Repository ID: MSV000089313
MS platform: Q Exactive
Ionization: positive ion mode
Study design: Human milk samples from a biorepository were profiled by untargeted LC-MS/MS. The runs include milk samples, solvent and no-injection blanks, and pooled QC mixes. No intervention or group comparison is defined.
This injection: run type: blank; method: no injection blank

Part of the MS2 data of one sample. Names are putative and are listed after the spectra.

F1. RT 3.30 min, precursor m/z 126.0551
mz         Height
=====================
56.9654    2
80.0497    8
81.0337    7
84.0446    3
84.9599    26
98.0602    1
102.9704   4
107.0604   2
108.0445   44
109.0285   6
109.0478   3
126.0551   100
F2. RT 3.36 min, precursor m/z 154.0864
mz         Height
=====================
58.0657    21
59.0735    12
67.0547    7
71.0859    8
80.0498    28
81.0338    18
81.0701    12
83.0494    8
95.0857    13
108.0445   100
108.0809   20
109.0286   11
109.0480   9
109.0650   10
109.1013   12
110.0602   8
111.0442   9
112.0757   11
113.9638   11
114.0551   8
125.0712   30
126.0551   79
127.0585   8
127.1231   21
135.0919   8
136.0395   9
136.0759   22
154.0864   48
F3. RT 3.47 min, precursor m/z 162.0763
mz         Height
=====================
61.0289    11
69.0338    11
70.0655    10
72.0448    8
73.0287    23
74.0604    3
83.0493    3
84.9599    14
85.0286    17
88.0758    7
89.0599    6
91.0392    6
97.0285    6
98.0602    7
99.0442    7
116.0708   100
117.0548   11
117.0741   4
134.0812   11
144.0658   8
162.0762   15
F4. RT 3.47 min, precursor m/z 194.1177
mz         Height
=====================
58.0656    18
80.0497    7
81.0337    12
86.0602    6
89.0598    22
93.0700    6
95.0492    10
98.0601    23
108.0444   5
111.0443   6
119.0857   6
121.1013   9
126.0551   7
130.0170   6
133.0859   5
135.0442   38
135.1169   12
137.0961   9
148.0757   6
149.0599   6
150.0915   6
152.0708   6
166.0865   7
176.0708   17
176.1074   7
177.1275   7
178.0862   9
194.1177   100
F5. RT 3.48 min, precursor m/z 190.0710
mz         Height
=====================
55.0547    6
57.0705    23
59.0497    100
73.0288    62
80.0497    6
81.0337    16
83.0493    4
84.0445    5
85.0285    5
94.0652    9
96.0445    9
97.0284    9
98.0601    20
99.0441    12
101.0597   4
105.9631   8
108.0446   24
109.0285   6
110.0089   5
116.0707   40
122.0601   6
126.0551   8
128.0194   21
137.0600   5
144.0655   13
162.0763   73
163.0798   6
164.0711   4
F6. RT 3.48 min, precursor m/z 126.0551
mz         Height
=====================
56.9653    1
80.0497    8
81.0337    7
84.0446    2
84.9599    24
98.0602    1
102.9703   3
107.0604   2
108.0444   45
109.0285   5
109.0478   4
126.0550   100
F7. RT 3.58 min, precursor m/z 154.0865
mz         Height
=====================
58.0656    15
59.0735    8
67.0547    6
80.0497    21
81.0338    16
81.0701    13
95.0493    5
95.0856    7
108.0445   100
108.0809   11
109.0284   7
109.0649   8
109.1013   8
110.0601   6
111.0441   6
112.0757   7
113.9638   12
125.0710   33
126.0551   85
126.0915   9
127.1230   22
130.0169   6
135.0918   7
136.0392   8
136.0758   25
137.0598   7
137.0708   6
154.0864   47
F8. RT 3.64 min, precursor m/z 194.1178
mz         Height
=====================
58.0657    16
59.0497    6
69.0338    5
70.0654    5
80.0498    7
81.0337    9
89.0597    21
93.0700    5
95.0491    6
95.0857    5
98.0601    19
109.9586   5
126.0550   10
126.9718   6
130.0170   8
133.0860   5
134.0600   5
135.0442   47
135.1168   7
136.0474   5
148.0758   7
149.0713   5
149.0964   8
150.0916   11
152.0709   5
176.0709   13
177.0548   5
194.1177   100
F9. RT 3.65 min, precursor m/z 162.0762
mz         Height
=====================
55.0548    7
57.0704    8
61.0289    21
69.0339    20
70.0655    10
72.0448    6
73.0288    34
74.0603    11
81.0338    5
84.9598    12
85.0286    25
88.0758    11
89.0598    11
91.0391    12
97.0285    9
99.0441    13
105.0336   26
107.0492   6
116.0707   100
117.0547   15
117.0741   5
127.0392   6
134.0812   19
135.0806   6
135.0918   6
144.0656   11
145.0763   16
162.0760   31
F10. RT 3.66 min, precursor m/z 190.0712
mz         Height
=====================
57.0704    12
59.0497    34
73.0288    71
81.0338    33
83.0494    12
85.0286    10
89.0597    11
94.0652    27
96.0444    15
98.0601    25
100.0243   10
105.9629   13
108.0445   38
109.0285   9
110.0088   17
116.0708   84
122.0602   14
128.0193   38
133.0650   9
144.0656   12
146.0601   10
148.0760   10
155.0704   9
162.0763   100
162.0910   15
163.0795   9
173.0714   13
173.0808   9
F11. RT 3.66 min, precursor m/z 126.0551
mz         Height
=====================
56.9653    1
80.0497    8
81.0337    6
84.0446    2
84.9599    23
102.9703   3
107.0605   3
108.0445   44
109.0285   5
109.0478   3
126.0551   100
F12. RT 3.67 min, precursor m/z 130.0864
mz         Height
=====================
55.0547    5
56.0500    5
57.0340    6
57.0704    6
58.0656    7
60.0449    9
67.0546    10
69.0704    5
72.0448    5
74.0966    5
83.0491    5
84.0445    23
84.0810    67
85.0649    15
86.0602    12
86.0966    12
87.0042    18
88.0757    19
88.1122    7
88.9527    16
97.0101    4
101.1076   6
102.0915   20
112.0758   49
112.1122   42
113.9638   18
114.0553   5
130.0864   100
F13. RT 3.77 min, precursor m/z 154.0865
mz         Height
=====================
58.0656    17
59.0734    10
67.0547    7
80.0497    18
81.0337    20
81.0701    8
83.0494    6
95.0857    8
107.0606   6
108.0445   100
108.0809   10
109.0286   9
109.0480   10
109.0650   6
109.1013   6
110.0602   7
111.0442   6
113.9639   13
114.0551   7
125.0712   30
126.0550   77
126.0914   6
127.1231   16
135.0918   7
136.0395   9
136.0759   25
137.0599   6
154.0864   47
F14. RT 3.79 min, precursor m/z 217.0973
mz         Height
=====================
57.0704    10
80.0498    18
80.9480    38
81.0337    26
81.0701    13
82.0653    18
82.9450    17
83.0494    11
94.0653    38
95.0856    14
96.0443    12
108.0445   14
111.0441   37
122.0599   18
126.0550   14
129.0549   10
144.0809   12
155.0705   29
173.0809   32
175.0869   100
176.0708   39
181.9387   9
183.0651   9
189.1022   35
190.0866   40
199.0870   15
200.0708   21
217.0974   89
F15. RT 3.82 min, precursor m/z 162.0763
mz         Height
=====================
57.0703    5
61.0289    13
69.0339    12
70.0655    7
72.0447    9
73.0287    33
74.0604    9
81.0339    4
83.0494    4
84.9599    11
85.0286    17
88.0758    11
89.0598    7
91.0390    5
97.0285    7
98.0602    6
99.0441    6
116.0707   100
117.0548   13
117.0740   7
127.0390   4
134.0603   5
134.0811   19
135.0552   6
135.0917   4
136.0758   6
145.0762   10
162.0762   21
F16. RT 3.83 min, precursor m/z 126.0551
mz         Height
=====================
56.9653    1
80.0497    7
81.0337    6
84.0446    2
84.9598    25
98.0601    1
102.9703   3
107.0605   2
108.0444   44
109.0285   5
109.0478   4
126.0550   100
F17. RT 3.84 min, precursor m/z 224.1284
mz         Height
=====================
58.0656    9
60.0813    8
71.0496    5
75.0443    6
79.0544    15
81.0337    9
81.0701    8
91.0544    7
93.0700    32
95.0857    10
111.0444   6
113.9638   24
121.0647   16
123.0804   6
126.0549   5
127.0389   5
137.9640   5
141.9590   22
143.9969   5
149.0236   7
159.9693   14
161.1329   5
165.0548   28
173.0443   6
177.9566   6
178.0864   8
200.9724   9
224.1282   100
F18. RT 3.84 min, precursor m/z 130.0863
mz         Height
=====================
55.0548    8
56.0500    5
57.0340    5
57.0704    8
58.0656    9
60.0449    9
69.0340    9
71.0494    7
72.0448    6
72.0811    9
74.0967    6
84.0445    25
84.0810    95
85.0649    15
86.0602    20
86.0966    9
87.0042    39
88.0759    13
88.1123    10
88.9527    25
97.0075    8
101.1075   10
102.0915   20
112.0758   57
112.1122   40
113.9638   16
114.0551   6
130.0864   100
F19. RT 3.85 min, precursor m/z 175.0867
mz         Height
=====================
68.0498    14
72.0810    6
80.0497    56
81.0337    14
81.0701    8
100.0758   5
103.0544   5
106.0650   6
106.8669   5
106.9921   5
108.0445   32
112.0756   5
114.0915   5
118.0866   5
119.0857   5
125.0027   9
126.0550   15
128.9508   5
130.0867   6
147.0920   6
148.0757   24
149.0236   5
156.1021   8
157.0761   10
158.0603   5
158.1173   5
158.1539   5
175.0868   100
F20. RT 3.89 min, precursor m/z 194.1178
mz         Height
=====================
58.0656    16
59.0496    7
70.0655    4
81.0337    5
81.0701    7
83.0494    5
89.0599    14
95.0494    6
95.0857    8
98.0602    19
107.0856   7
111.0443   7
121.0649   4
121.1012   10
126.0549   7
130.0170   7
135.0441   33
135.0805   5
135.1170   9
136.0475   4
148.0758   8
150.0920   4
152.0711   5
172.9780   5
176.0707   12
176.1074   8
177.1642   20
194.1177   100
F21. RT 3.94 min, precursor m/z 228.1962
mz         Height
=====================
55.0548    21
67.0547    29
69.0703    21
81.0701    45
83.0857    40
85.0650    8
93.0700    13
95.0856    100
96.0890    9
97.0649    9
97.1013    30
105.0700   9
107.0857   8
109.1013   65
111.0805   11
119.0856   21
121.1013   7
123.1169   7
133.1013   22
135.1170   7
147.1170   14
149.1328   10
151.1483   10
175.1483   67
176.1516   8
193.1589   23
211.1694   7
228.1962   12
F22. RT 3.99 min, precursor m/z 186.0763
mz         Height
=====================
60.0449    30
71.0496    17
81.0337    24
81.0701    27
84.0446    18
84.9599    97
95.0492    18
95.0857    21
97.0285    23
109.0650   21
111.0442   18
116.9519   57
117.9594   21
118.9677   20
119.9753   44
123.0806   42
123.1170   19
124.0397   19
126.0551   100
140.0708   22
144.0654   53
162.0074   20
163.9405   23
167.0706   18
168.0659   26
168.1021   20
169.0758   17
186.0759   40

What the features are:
F1 (126.0551): Fragments: 108.0445 C6H6NO+, 81.0337 C5H5O+, 80.0497 C5H6N+. C6H8NO2+; most likely C6H7NO2 as [M+H]+. No structure assigned.
Structure candidates for C6H7NO2 [M+H]+, most likely first: 4-aminobenzene-1,3-diol, Nc1ccc(O)cc1O 0.06; 4-Aminocatechol, Nc1ccc(O)c(O)c1 0.06; 3-aminobenzene-1,2-diol, Nc1cccc(O)c1O 0.06; 2-aminobenzene-1,3-diol, Nc1c(O)cccc1O 0.05; aminohydroquinone, Nc1cc(O)ccc1O 0.04; something else 0.73
F2 (154.0864): Ion formula C8H12NO2+; adduct and structure open.
F3 (162.0763): Peaks explained: 116.0708 C5H10NO2+, 85.0286 C4H5O2+, 73.0287 C3H5O2+, 61.0289 C2H5O2+. Ion formula C6H12NO4+; adduct and structure open.
F4 (194.1177): Ion formula C11H16NO2+; adduct and structure open.
Structure candidates for C11H15NO2 [M+H]+, most likely first: 1,3-Benzodioxolylbutanamine, CCC(N)Cc1ccc2c(c1)OCO2 0.06; 3,4-Methylenedioxy-N-methylamphetamine (MDMA), CNC(C)Cc1ccc2c(c1)OCO2 0.06; something else 0.88
F5 (190.0710): C7H12NO5+; most likely C7H11NO5 as [M+H]+. No structure assigned.
F6 (126.0551): Peaks explained: 109.0285 C6H5O2+, 108.0444 C6H6NO+, 81.0337 C5H5O+, 80.0497 C5H6N+. C6H8NO2+; most likely C6H7NO2 as [M+H]+. No structure assigned. Class: Phenols.
Structure candidates for C6H7NO2 [M+H]+, most likely first: 4-aminobenzene-1,3-diol, Nc1ccc(O)cc1O 0.11; 4-Aminocatechol, Nc1ccc(O)c(O)c1 0.11; 3-aminobenzene-1,2-diol, Nc1cccc(O)c1O 0.07; 2-aminobenzene-1,3-diol, Nc1c(O)cccc1O 0.05; aminohydroquinone, Nc1cc(O)ccc1O 0.04; something else 0.62
F7 (154.0865): Peaks explained: 136.0758 C8H10NO+, 126.0551 C6H8NO2+, 108.0445 C6H6NO+, 81.0338 C5H5O+, 80.0497 C5H6N+, 58.0656 C3H8N+. Ion formula C8H12NO2+; adduct and structure open.
F8 (194.1178): Assigned ions: 150.0916 C9H12NO+, 135.0442 C8H7O2+, 126.0550 C6H8NO2+, 98.0601 C5H8NO+, 81.0337 C5H5O+, 58.0657 C3H8N+. Ion formula C11H16NO2+; adduct and structure open.
F9 (162.0762): Fragments: 116.0707 C5H10NO2+, 73.0288 C3H5O2+. Ion formula C6H12NO4+; adduct and structure open.
F10 (190.0712): C7H12NO5+; most likely C7H11NO5 as [M+H]+. No structure assigned.
F11 (126.0551): Assigned ions: 108.0445 C6H6NO+, 80.0497 C5H6N+. C6H8NO2+; most likely C6H7NO2 as [M+H]+. No structure assigned.
Structure candidates for C6H7NO2 [M+H]+, most likely first: 4-aminobenzene-1,3-diol, Nc1ccc(O)cc1O 0.11; 4-Aminocatechol, Nc1ccc(O)c(O)c1 0.11; 3-aminobenzene-1,2-diol, Nc1cccc(O)c1O 0.07; 2-aminobenzene-1,3-diol, Nc1c(O)cccc1O 0.05; aminohydroquinone, Nc1cc(O)ccc1O 0.04; something else 0.62
F12 (130.0864): Ion formula C6H12NO2+; adduct and structure open.
Structure candidates for C6H11NO2 [M+H]+, most likely first: Nipecotic acid, O=C(O)C1CCCNC1 0.06; Isonipecotic acid, O=C(O)C1CCNCC1 0.04; something else 0.90
F13 (154.0865): Ion formula C8H12NO2+; adduct and structure open.
F14 (217.0973): No confident match or formula.
F15 (162.0763): Ion formula C6H12NO4+; adduct and structure open.
F16 (126.0551): C6H8NO2+; most likely C6H7NO2 as [M+H]+. No structure assigned.
Structure candidates for C6H7NO2 [M+H]+, most likely first: 4-aminobenzene-1,3-diol, Nc1ccc(O)cc1O 0.06; 4-Aminocatechol, Nc1ccc(O)c(O)c1 0.06; 3-aminobenzene-1,2-diol, Nc1cccc(O)c1O 0.06; 2-aminobenzene-1,3-diol, Nc1c(O)cccc1O 0.05; aminohydroquinone, Nc1cc(O)ccc1O 0.04; something else 0.73
F17 (224.1284): Ion formula C12H18NO3+; adduct and structure open.
F18 (130.0863): Ion formula C6H12NO2+; adduct and structure open.
Structure candidates for C6H11NO2 [M+H]+, most likely first: Nipecotic acid, O=C(O)C1CCCNC1 0.08; Isonipecotic acid, O=C(O)C1CCNCC1 0.05; N-[(2S)-1-hydroxy-3-methylbut-3-en-2-yl]formamide, C=C(C)C(CO)NC=O 0.04; something else 0.83
F19 (175.0867): Peaks explained: 108.0445 C6H6NO+, 80.0497 C5H6N+. C10H11N2O+; most likely C10H10N2O as [M+H]+. No structure assigned.
F20 (194.1178): Main product ions: 135.0441 C8H7O2+, 98.0602 C5H8NO+. Ion formula C11H16NO2+; adduct and structure open.
F21 (228.1962): Main product ions: 175.1483 C13H19+, 109.1013 C8H13+, 95.0856 C7H11+, 81.0701 C6H9+. Ion formula C13H26NO2+; adduct and structure open.
F22 (186.0763): Main product ions: 144.0654 C6H10NO3+, 126.0551 C6H8NO2+. Ion formula C8H12NO4+; adduct and structure open.
